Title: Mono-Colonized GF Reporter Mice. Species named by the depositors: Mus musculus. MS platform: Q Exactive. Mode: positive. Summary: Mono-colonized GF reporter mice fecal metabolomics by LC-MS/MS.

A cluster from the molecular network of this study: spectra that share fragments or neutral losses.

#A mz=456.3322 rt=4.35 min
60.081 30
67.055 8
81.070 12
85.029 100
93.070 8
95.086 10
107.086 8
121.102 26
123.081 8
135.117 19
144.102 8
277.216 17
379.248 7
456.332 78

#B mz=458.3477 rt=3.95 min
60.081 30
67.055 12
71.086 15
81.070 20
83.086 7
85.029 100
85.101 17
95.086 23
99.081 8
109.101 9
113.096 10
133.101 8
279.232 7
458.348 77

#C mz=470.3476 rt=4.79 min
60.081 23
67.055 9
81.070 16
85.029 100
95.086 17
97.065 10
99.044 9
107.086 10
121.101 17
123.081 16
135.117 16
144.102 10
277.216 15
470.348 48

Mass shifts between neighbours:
C = A +CH2 (14.015)
B = A +H2 (2.015)

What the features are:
A: Level 3: CAR 18:2;O2 | C25H45NO6 | [M+H]+.
C: acylcarnitine; CAR 19:2;O2; C26H47NO6; [M+H]+.
B: CAR 18:1;O2, C25H47NO6, [M+H]+; acylcarnitine by its class-specific fragments. Only the carbons, unsaturation and extra oxygens of the chain are known.
